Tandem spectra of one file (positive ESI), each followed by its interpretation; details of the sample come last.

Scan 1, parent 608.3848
87.0442	12	C4H7O2+
89.0597	100	C4H9O2+
107.0701	4
131.0703	3
133.0858	64	C6H13O3+
177.1121	16	C8H17O4+
Annotation: Formula C26H54O14, ion [M+NH4]+. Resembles HO-PEG13-OH (OCCOCCOCCOCCOCCOCCOCCOCCOCCOCCOCCOCCOCCO) but not peak for peak; possibly an isomer. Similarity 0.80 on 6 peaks. RT = 3.1 min

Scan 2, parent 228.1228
108.0806	4
136.0758	2
154.0862	63	C8H12NO2+ (C3H6O2 lost)
163.9403	3
168.1019	100	C9H14NO2+ (C2H4O2 lost)
169.1051	3
196.0967	24	C10H14NO3+ (CH4O lost)
210.1126	13	C11H16NO3+ (H2O lost)
Annotation: C11H18NO4+; most likely C11H17NO4 as [M+H]+. No structure assigned. RT = 3.1 min

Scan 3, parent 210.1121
55.0548	4	C4H7+ (C7H9NO3 lost)
69.0699	4	C5H9+ (C6H7NO3 lost)
77.0494	4
91.0541	6	C7H7+ (C4H9NO3 lost)
93.0700	5	C7H9+ (C4H7NO3 lost)
95.0489	4	C6H7O+ (C5H9NO2 lost)
95.0853	8	C7H11+ (C4H5NO3 lost)
107.0856	6	C8H11+ (C3H5NO3 lost)
108.0808	6	C7H10N+ (C4H6O3 lost)
111.0438	5	C6H7O2+ (C5H9NO lost)
124.0755	53	C7H10NO+ (C4H6O2 lost)
136.0759	8	C8H10NO+ (C3H6O2 lost)
138.0912	10	C8H12NO+ (C3H4O2 lost)
140.1069	15	C8H14NO+ (C3H2O2 lost)
145.1001	6
149.0591	7	C9H9O2+ (C2H7NO lost)
149.0961	5	C10H13O+ (CH3NO2 lost)
151.1115	5	C10H15O+ (CHNO2 lost)
164.1068	9	C10H14NO+ (CH2O2 lost)
166.1228	19	C10H16NO+ (CO2 lost)
168.1017	100	C9H14NO2+ (C2H2O lost)
176.0591	5
192.1019	7	C11H14NO2+ (H2O lost)
194.1170	17
210.1124	94	C11H16NO3+ precursor
Annotation: Composition C11H16NO3+; not identified further. RT = 3.1 min

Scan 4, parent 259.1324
86.0964	5
186.1038	100	C13H14O+•
187.1074	6
199.1115	20	C14H15O+ (C2H4O2 lost)
213.1269	3
223.1437	4
244.1093	9
259.1325	38	C16H19O3+ precursor
Annotation: Composition C16H19O3+; not identified further. RT = 3.1 min

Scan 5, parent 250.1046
174.0889	54	C9H13NNaO+ (C2H4O3 lost)
218.0789	100	C10H13NNaO3+ (CH4O lost)
219.0819	6
236.0894	7	C10H15NNaO4+ (CH2 lost)
250.1049	40	C11H17NNaO4+ precursor
Annotation: C11H17NNaO4+; most likely C11H17NO4 as [M+Na]+. No structure assigned. RT = 3.1 min

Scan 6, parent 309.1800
55.0547	14	C4H7+
83.0856	38	C6H11+
126.0913	100	C7H12NO+ (C9H13NO3 lost)
127.0947	4
138.0912	4
164.0703	3
165.0742	3
166.0863	33	C9H12NO2+ (C7H13NO2 lost)
184.0967	3
219.1380	3
291.1696	46	C16H23N2O3+ (H2O lost)
292.1756	5
309.1796	7	C16H25N2O4+ precursor
Annotation: Ion C16H25N2O4+; neutral C16H24N2O4, RDBE 6; structure open. RT = 3.1 min

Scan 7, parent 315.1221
81.0700	10	C6H9+
83.0857	8	C6H11+
84.0809	7
93.0697	8	C7H9+
95.0854	8	C7H11+
105.0700	9	C8H9+
107.0492	18	C7H7O+
107.0852	9	C8H11+
109.1008	7	C8H13+
119.0855	10	C9H11+ (C9H8O5 lost)
121.1008	6	C9H13+ (C9H6O5 lost)
123.0443	23	C7H7O2+ (C11H12O3 lost)
126.0914	8
131.0854	17	C10H11+ (C8H8O5 lost)
133.0647	100	C9H9O+ (C9H10O4 lost)
135.1164	10	C10H15+ (C8H4O5 lost)
137.0598	8	C8H9O2+ (C10H10O3 lost)
143.0854	8	C11H11+ (C7H8O5 lost)
145.1006	8	C11H13+ (C7H6O5 lost)
147.0809	6	C10H11O+ (C8H8O4 lost)
149.0603	30	C9H9O2+ (C9H10O3 lost)
153.0912	21	C9H13O2+ (C9H6O3 lost)
155.0851	6	C12H11+ (C6H8O5 lost)
161.0970	9	C11H13O+ (C7H6O4 lost)
163.0755	7	C10H11O2+ (C8H8O3 lost)
169.1019	6	C13H13+ (C5H6O5 lost)
171.1172	6	C13H15+ (C5H4O5 lost)
173.0968	8	C12H13O+ (C6H6O4 lost)
173.1299	6
183.1166	6	C14H15+ (C4H4O5 lost)
185.1329	6	C14H17+ (C4H2O5 lost)
187.1116	6	C13H15O+ (C5H4O4 lost)
209.1327	15	C16H17+ (C2H2O5 lost)
251.1798	10
297.1130	14	C18H17O4+ (H2O lost)
297.2204	23
Annotation: C18H19O5+; most likely C18H18O5 as [M+H]+. No structure assigned. RT = 3.1 min.
Ranked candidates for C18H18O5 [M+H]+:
  5-Hydroxyenterolactone, O=C1OCC(Cc2cccc(O)c2)C1Cc1cc(O)cc(O)c1, p=18%
  6-Hydroxyenterolactone, O=C1OCC(Cc2cccc(O)c2)C1Cc1cc(O)ccc1O, p=6%
  4'-Hydroxyenterolactone, O=C1OCC(Cc2ccc(O)c(O)c2)C1Cc1cccc(O)c1, p=6%
  2-Hydroxyenterolactone, O=C1OCC(Cc2cccc(O)c2)C1Cc1cccc(O)c1O, p=4%
  4-Hydroxyenterolactone, O=C1OCC(Cc2cccc(O)c2)C1Cc1ccc(O)c(O)c1, p=3%
  other, p=63%

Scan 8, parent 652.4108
73.0651	2	C4H9O+
87.0441	14	C4H7O2+
89.0597	100	C4H9O2+
131.0703	2	C6H11O3+
133.0858	56	C6H13O3+
140.0685	3
177.1120	19	C8H17O4+
329.1461	8
347.1583	4
Annotation: Level 3: C28H58O15 | [M+NH4]+ | HO-PEG14-OH or isomer | OCCOCCOCCOCCOCCOCCOCCOCCOCCOCCOCCOCCOCCOCCO. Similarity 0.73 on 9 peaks. RT = 3.1 min

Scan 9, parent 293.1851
55.0548	4	C4H7+
56.9651	7
81.0699	2
83.0857	6	C6H11+
84.0808	5	C5H10N+
108.0807	33	C7H10N+ (C9H15NO3 lost)
109.1011	5	C8H13+ (C8H12N2O3 lost)
115.0390	5	C5H7O3+ (C11H18N2 lost)
116.0016	2
126.0912	6	C7H12NO+ (C9H13NO2 lost)
147.1166	5	C11H15+ (C5H10N2O3 lost)
150.0913	13	C9H12NO+ (C7H13NO2 lost)
168.1019	100	C9H14NO2+ (C7H11NO lost)
169.1050	6
193.1584	8	C13H21O+ (C3H4N2O2 lost)
221.1538	6	C14H21O2+ (C2H4N2O lost)
239.1646	4	C14H23O3+ (C2H2N2 lost)
275.1746	4	C16H23N2O2+ (H2O lost)
293.1840	7	C16H25N2O3+ precursor
Annotation: Composition C16H25N2O3+; not identified further. RT = 3.1 min

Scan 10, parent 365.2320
81.0700	31	C6H9+
93.0698	21	C7H9+
95.0855	28	C7H11+
105.0698	34	C8H9+
107.0855	25	C8H11+
119.0854	24	C9H11+
121.0647	12	C8H9O+
121.1011	16	C9H13+
123.0803	15	C8H11O+
131.0854	30	C10H11+
133.1010	32	C10H13+
135.1166	14	C10H15+
143.0853	20	C11H11+
145.1011	29	C11H13+
147.1167	22	C11H15+
149.0960	13	C10H13O+
155.0856	12	C12H11+
157.1011	27	C12H13+
159.1168	32	C12H15+
169.1011	17	C13H13+ (C8H20O5 lost)
171.1168	22	C13H15+ (C8H18O5 lost)
173.1324	15	C13H17+ (C8H16O5 lost)
183.1167	15	C14H15+ (C7H18O5 lost)
209.1326	13
222.1235	14
251.1794	19	C19H23+ (C2H10O5 lost)
265.1947	20	C20H25+ (CH8O5 lost)
283.2045	24	C20H27O+ (CH6O4 lost)
293.1887	21	C21H25O+ (H8O4 lost)
301.2151	14	C20H29O2+ (CH2O2 + H2O lost)
311.1995	100	C21H27O2+ (3 H2O lost)
312.2030	12
329.2106	63	C21H29O3+ (2 H2O lost)
347.2218	89	C21H31O4+ (H2O lost)
348.2243	13
365.2325	52	C21H33O5+ precursor
Annotation: C21H33O5+; most likely C21H32O5 as [M+H]+. No structure assigned. RT = 3.1 min.
Ranked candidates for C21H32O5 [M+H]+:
  3a,11b,21-Trihydroxy-20-oxo-5b-pregnan-18-al, CC12CCC(O)CC1CCC1C2C(O)CC2(C=O)C(C(=O)CO)CCC12, p=27%
  Tetrahydrocortisone, CC12CCC(O)CC1CCC1C2C(=O)CC2(C)C1CCC2(O)C(=O)CO, p=16%
  Tetrahydroaldosterone, CC12CCC(O)CC1CCC1C2C2CC3(C(O)O2)C(C(=O)CO)CCC13, p=5%
  other, p=52%

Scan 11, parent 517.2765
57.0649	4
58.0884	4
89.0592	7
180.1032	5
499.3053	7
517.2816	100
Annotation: No annotation. RT = 3.2 min

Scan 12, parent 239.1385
55.0547	32	C4H7+ (C8H12N2O3 lost)
67.0546	4
69.0339	4	C4H5O+ (C8H14N2O2 lost)
69.0701	4	C5H9+ (C7H10N2O3 lost)
83.0856	71	C6H11+ (C6H8N2O3 lost)
87.0440	6	C4H7O2+ (C8H12N2O lost)
109.1012	14	C8H13+ (C4H6N2O3 lost)
115.0390	9	C5H7O3+ (C7H12N2 lost)
126.0913	100	C7H12NO+ (C5H7NO2 lost)
127.0945	2
147.1170	2
193.0862	2
221.1287	5	C12H17N2O2+ (H2O lost)
221.1518	3
Annotation: Tentative composition C12H19N2O3+. RT = 3.2 min

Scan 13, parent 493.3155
69.0701	12	C5H9+
70.0653	9
71.0493	11	C4H7O+
81.0699	34	C6H9+
85.0650	11	C5H9O+
93.0697	21	C7H9+
95.0853	36	C7H11+
97.0649	24	C6H9O+
99.0804	15	C6H11O+
105.0699	14	C8H9+
107.0855	36	C8H11+
109.0647	9	C7H9O+
109.1012	100	C8H13+
111.0803	10	C7H11O+
119.0851	12	C9H11+
121.1011	30	C9H13+
123.0804	25	C8H11O+
127.1117	9	C8H15O+
133.1013	14	C10H13+
135.0803	13	C9H11O+
135.1165	13	C10H15+
137.0966	10	C9H13O+
145.1009	26	C11H13+
159.1171	10	C12H15+
161.0956	10	C11H13O+
175.1119	12	C12H15O+
175.1480	26	C13H19+
185.0970	12	C13H13O+
241.1236	12
263.1275	24	C15H19O4+
277.1432	28	C16H21O4+
313.1774	9
439.2863	13
457.2932	39	C28H41O5+ (2 H2O lost)
475.3040	36	C28H43O6+ (H2O lost)
493.3202	28	C28H45O7+ precursor
Annotation: Composition C28H45O7+; not identified further. RT = 3.2 min

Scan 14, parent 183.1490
57.0703	11	C4H9+ (C6H10N2O lost)
72.0810	100	C4H10N+ (C6H9NO lost)
72.9372	2
73.0843	2
85.0648	2
100.0755	12	C5H10NO+ (C5H9N lost)
113.9636	18
131.9741	10
141.9584	3
156.1382	9	C9H18NO+ (HCN lost)
159.9691	4
Annotation: C10H19N2O+; most likely C10H18N2O as [M+H]+. No structure assigned. RT = 3.2 min

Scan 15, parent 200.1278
55.0547	8	C4H7+ (C6H11NO3 lost)
83.0856	22	C6H11+ (C4H7NO3 lost)
126.0913	100	C7H12NO+ (C3H6O2 lost)
127.0947	3
128.9506	4
131.9741	2
146.9612	3
200.1279	36	C10H18NO3+ precursor
Annotation: C10H18NO3+; most likely C10H17NO3 as [M+H]+. No structure assigned. RT = 3.2 min

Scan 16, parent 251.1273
105.0698	4
107.0853	3
123.0802	3
131.0854	4
145.1008	3
147.0804	10	C10H11O+ (C4H8O3 lost)
149.0961	61	C10H13O+ (C4H6O3 lost)
150.0998	3
151.0752	17	C9H11O2+ (C5H8O2 lost)
163.1112	6	C11H15O+ (C3H4O3 lost)
173.0959	5	C12H13O+ (C2H6O3 lost)
175.0753	6	C11H11O2+ (C3H8O2 lost)
187.1118	5	C13H15O+ (CH2O2 + H2O lost)
191.1065	100	C12H15O2+ (C2H4O2 lost)
192.1106	7
193.0858	97	C11H13O3+ (C3H6O lost)
194.0891	6
205.1222	19	C13H17O2+ (CH2O2 lost)
233.1171	13	C14H17O3+ (H2O lost)
251.1266	12	C14H19O4+ precursor
Annotation: Composition C14H19O4+; not identified further. RT = 3.2 min

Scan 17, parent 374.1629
55.0548	2
89.0597	7	C4H9O2+
135.0804	2
180.1017	3
186.1039	27	C13H14O+•
187.1231	2
199.1114	6	C14H15O+ (C3H13NO5S lost)
213.1268	2
214.1340	3
241.0529	6	C11H13O4S+ (C6H15NO2 lost)
241.1218	17	C16H17O2+ (CH11NO4S lost)
242.1293	3
249.1603	6
259.1327	100	C16H19O3+ (CH9NO3S lost)
260.1354	7
265.0887	8	C14H17O3S+ (C3H11NO3 lost)
293.1199	16	C16H21O3S+ (CH7NO3 lost)
321.1154	84	C17H21O4S+ (2 H2O + NH3 lost)
322.1181	8
Annotation: C17H28NO6S+; most likely C17H24O6S as [M+NH4]+. No structure assigned. RT = 3.3 min

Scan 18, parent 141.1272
55.0546	2
71.0494	100	C4H7O+ (C5H10 lost)
72.0527	3
72.9373	6
74.0967	3
81.0700	3
90.9475	4
97.0284	2
112.0869	4
113.9636	12
131.9742	7
141.1272	14	C9H17O+ precursor
Annotation: C9H17O+; most likely C9H16O as [M+H]+. No structure assigned. RT = 3.3 min.
Ranked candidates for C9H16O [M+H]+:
  3-nonen-2-one, CCCCCC=CC(C)=O, p=47%
  nona-1,3-dien-1-ol, CCCCCC=CC=CO, p=9%
  6-methylocta-1,3-dien-1-ol, CCC(C)CC=CC=CO, p=7%
  6-methyloct-3-en-2-one, CCC(C)CC=CC(C)=O, p=3%
  other, p=34%

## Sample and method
Organism: Rattus norvegicus
Acquired on: maXis
Study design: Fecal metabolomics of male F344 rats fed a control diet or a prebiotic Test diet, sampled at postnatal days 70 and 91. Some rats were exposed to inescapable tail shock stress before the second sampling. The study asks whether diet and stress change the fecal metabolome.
Method: C18 reverse-phase LC-MS/MS, positive polarity
Material: feces
Data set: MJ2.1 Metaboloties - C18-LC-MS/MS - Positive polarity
